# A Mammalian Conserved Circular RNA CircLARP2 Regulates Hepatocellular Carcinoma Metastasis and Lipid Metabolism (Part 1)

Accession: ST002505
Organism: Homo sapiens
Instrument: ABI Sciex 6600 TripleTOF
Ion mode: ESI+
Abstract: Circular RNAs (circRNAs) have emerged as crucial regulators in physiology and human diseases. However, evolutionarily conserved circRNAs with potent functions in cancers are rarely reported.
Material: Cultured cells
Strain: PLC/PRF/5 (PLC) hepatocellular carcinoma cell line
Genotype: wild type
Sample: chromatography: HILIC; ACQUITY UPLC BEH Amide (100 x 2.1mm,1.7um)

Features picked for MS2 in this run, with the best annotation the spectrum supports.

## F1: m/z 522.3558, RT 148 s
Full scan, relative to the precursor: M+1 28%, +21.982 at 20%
86.096   7 (C5H12N+), 104.107   84 (C5H14NO+), 184.072   100 (C5H15NO4P+), 504.332   18, 522.358   49 (C26H53NO7P+ precursor)
What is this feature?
Level 3: LPC 18:1 | C26H52NO7P | [M+H]+.

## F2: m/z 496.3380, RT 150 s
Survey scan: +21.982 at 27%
60.077   5, 86.100   5, 104.105   19 (C5H14NO+), 133.079   5, 133.089   5, 184.068   100, 185.076   5, 283.176   5, 313.265   5, 478.340   10, 478.349   5, 496.344   24 (C24H51NO7P+ precursor)
What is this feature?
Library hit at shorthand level: LPC 16:0 | C24H51NO7P | [M]+. The spectrum gives chain length, not branching or attachment site.

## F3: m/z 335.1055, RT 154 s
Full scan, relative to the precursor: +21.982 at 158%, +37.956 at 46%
70.030   5, 87.023   10, 91.059   20 (C4H11S+), 98.019   10, 114.036   50 (C5H8NS+), 142.031   7, 143.066   5, 160.042   100 (C6H10NO2S+), 176.077   83, 189.062   12
What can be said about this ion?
Formula C16H18N2O4S, ion [M+H]+. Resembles Penicillin G (CC1(C)SC2C(N=C(O)Cc3ccccc3)C(=O)N2C1C(=O)O) but not peak for peak; possibly an isomer.

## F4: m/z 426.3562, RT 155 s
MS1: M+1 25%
45.035   6, 59.063   6, 60.081   6 (C3H10N+), 69.068   6 (C5H9+), 83.077   6, 85.029   100 (C4H5O2+), 97.061   6, 109.098   12, 121.100   6 (C9H13+), 144.103   12 (C7H14NO2+), 247.233   12, 265.248   12, 367.282   19 (C22H39O4+ (C3H9N lost)), 426.350   53
What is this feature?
Lipid: CAR 18:1 (C25H47NO4, [M+H]+).

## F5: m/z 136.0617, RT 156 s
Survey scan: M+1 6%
65.013   9 (C3HN2+ (C2H5N3 lost)), 67.032   12, 92.023   34 (C4H2N3+ (CH4N2 lost)), 94.042   9, 119.040   100
Best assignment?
[M+H]+, C5H5N5, Nc1ncnc2[nH]cnc12, Adenine [level 2] Isomers are not excluded.

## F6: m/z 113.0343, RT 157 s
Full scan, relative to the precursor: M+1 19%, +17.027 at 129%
40.021   25, 42.033   25, 43.026   25, 53.000   25, 68.010   25, 70.028   50 (C3H4NO+ (HNCO lost)), 95.019   25, 96.009   100
What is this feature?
Level 2: Uracil | C4H4N2O2 | [M+H]+ | O=c1cc[nH]c(=O)[nH]1

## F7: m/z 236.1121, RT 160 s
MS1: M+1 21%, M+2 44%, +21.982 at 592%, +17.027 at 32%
56.047   14, 60.043   14, 69.032   14 (C4H5O+), 70.062   22, 84.040   22, 96.044   36 (C5H6NO+), 97.027   22 (C5H5O2+), 98.064   29, 99.043   14 (C5H7O2+), 109.026   14, 109.035   14, 126.060   29, 138.055   100 (C7H8NO2+ (C2H10O4 lost)), 144.066   36 (C6H10NO3+ (C3H8O3 lost))
Identity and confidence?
Ion C9H18NO6+, likely [M+H]+ of C9H17NO6; structure open. Likely class: Organooxygen compounds. Confidence 0.95.
Chance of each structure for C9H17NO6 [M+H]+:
  Methyl 2-acetamido-2-deoxy-glucopyranoside, COC1OC(CO)C(O)C(O)C1NC(C)=O, p=11%
  COC1C(O)C(CO)OC(O)C1NC(C)=O, p=4%
  none of these, p=85%

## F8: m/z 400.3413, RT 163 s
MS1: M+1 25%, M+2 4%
60.081   16 (C3H10N+), 85.029   100 (C4H5O2+), 144.098   6, 239.238   5 (C16H31O+), 341.268   14 (C20H37O4+ (C3H9N lost)), 341.284   5, 400.338   40 (C23H46NO4+ precursor)
Identity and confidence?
The ion is C23H46NO4+. Confidence 1.00.

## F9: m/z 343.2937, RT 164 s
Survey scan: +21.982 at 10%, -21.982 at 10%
95.082   5, 109.101   5 (C8H13+), 136.038   5, 183.147   5, 183.172   5, 208.068   5, 240.232   100 (C15H30NO+), 326.982   5, 341.292   5
Annotation?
The ion is C19H39N2O3+. Confidence 1.00.

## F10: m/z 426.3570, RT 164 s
60.081   11 (C3H10N+), 85.029   100 (C4H5O2+), 95.085   6 (C7H11+), 97.102   6 (C7H13+), 121.098   9, 144.105   6, 247.248   9, 265.262   6, 269.178   6, 297.204   6 (C17H29O4+), 311.232   6, 367.263   6, 367.293   11, 426.356   87 (C25H48NO4+ precursor)
Annotation?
The ion is C25H48NO4+. Confidence 0.98.

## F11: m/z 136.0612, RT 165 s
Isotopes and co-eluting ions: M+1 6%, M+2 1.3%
65.016   7, 65.040   5, 67.028   10 (C3H3N2+ (C2H3N3 lost)), 82.042   10, 92.027   26, 94.041   10 (C4H4N3+ (CH2N2 lost)), 109.045   5, 109.051   10 (C4H5N4+ (HCN lost)), 119.034   100 (C5H3N4+ (NH3 lost)), 136.059   32
What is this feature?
The ion is C5H6N5+. Confidence 1.00.

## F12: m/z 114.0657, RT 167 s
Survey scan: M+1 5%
43.031   17, 44.050   100 (C2H6N+ (C2H2N2O lost))
What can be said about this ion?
The ion is C4H8N3O+. Possibly formed in the source. Confidence 1.00.

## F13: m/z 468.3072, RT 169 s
86.092   13, 89.057   13, 98.916   6, 104.108   75, 114.060   6, 133.091   19, 136.059   67 (C4H10NO4+), 177.104   6, 184.047   6, 184.072   100 (C5H15NO4P+), 283.177   26, 285.236   6, 327.242   6, 450.287   13
Which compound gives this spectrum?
The ion is C22H47NO7P+. Confidence 1.00.

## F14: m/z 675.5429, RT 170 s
184.076   100 (C12H10NO+)
Annotation?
Ion C37H76N2O6P+, likely [M+H]+ of C37H75N2O6P; structure open. Confidence 0.98.

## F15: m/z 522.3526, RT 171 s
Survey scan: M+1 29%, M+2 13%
104.107   17 (C5H14NO+), 184.074   100, 504.357   4
What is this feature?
LPC 18:1, C26H52NO7P, [M+H]+; lysophosphatidylcholine by its class-specific fragments. Double-bond position and branching are not determined.

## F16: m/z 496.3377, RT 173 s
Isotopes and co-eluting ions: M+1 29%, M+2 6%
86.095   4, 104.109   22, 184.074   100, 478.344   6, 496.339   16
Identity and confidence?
C24H51NO7P, seen as [M]+: LPC 16:0.

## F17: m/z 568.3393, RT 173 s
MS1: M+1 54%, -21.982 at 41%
104.107   43 (C5H14NO+), 184.072   100 (C5H15NO4P+), 550.330   11 (C30H49NO6P+ (H2O lost)), 550.363   8, 568.346   50
What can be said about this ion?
lysophosphatidylcholine; LPC 22:6; C30H50NO7P; [M+H]+.

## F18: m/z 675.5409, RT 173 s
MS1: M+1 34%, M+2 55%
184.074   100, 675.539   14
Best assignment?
[M+H]+ of SM 32:1;O2, C37H75N2O6P (rule-based lipid annotation). Sum composition; the individual chains are not resolved.

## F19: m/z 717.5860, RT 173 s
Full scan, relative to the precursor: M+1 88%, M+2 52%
184.072   100 (C5H15NO4P+), 675.531   4, 717.580   32
Best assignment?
sphingomyelin; SM 35:1;O2; C40H81N2O6P; [M+H]+.

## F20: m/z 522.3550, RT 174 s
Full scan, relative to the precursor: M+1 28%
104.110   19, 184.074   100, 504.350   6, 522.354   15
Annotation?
The ion is C26H53NO7P+. Likely class: Glycerophospholipids. Confidence 1.00.

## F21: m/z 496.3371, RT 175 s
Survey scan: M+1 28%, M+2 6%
104.106   33 (C5H14NO+), 184.074   100, 478.340   7
What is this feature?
lysophosphatidylcholine; LPC 16:0; C24H50NO7P; [M+H]+.

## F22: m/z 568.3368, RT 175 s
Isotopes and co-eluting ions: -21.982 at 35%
104.110   69, 184.074   100, 506.366   4, 550.280   4, 550.326   15 (C30H49NO6P+ (H2O lost)), 568.335   58 (C30H51NO7P+ precursor)
Annotation?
LPC 22:6, C30H50NO7P, [M+H]+ (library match).

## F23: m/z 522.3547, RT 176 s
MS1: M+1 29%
104.106   28 (C5H14NO+), 184.074   100, 504.353   6, 522.358   21 (C26H53NO7P+ precursor)
Best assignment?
[M+H]+ of LPC 18:1, C26H52NO7P (rule-based lipid annotation).

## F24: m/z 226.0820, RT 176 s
68.054   17, 94.042   17, 95.023   26 (C4H3N2O+), 112.053   100, 119.055   9, 124.043   9, 190.057   9, 211.122   9
Identity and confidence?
The ion is C9H12N3O4+. Confidence 1.00.
Chance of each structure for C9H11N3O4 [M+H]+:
  3'-deoxy-3',4'-didehydro-cytidine, Nc1ccn(C2OC(CO)=CC2O)c(=O)n1, p=16%
  Ancitabine, N=c1ccn2c(n1)OC1C(O)C(CO)OC12, p=15%
  Nc1ccn(C2CC(O)C(C=O)O2)c(=O)n1, p=11%
  none of these, p=58%

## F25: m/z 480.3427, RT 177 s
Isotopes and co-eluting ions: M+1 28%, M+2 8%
86.093   7, 97.103   1, 104.106   28 (C5H14NO+), 125.001   4, 181.031   4, 184.080   4, 240.099   9, 339.295   2, 480.349   100 (C24H51NO6P+ precursor)
What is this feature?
Tentative: LPC O-16:1 (C24H50NO6P, [M+H]+).

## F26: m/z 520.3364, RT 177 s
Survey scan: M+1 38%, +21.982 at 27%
104.107   33 (C5H14NO+), 184.074   100, 264.269   15 (C18H34N+), 480.322   6, 480.343   8, 480.377   6, 502.320   8, 502.487   12
Identity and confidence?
Fragments are those of a lysophosphatidylcholine. Mass fits LPC 18:2, C26H50NO7P, as [M+H]+.

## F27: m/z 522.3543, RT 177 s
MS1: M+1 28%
104.106   30 (C5H14NO+), 184.074   100, 504.350   9, 522.357   24 (C26H53NO7P+ precursor)
What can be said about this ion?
Lipid: LPC 18:1 (C26H52NO7P, [M+H]+). Double-bond position and branching are not determined.

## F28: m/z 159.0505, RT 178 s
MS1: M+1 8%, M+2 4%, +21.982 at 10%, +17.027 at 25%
44.014   56 (CH2NO+), 45.044   18, 55.030   9 (C2H3N2+), 61.039   100, 69.009   4, 71.020   4, 73.038   73 (C2H5N2O+ (C2H2N2O2 lost)), 76.924   4, 91.051   4, 99.016   45
What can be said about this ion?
C4H6N4O3, seen as [M+H]+. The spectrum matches Allantoin, NC(=O)NC1NC(=O)NC1=O (MSI level 2).

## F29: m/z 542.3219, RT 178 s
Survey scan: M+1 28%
86.093   6, 104.106   19 (C5H14NO+), 119.077   6, 136.059   25 (C4H10NO4+), 184.076   100 (C12H10NO+), 240.102   6 (C15H14NO2+), 275.096   6, 308.736   6, 308.768   6, 312.125   6, 366.731   6, 482.354   12, 524.316   31, 524.342   12
Identity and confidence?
The ion is C26H50NNaO7P+. This ion alone may not settle the call. Confidence 0.98.

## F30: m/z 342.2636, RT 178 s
57.033   8 (C3H5O+), 60.078   15, 60.085   15, 71.084   8 (C5H11+), 73.031   8, 81.068   23 (C6H9+), 85.028   100 (C4H5O2+), 97.064   8 (C6H9O+), 135.120   8, 136.061   8 (C4H10NO4+), 163.152   8, 181.156   8, 197.034   8, 283.189   8 (C16H27O4+ (C3H9N lost))
Annotation?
The ion is C19H36NO4+. Confidence 1.00.

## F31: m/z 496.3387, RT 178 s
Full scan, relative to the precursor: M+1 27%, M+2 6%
104.106   30 (C5H14NO+), 184.072   100 (C5H15NO4P+), 478.316   7, 478.338   8, 496.339   15 (C24H51NO7P+ precursor)
Identity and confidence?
Level 3: LPC 16:0 | C24H50NO7P | [M+H]+. Branching and the place of the chain on the backbone are not determined.

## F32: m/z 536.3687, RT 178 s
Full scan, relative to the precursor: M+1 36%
86.092   5, 104.106   31 (C5H14NO+), 136.056   5, 147.058   5, 184.072   100 (C5H15NO4P+), 262.245   5, 281.053   19, 415.038   5, 518.319   5, 518.358   15 (C27H53NO6P+ (H2O lost)), 536.377   38
Best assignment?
lysophosphatidylcholine; LPC 19:1; C27H54NO7P; [M+H]+.

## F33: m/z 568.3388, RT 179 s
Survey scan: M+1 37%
104.106   23 (C5H14NO+), 184.074   100, 550.330   8 (C30H49NO6P+ (H2O lost)), 568.336   23 (C30H51NO7P+ precursor)
Identity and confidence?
LPC 22:6, C30H50NO7P, [M+H]+; lysophosphatidylcholine by its class-specific fragments. Double-bond position and branching are not determined.
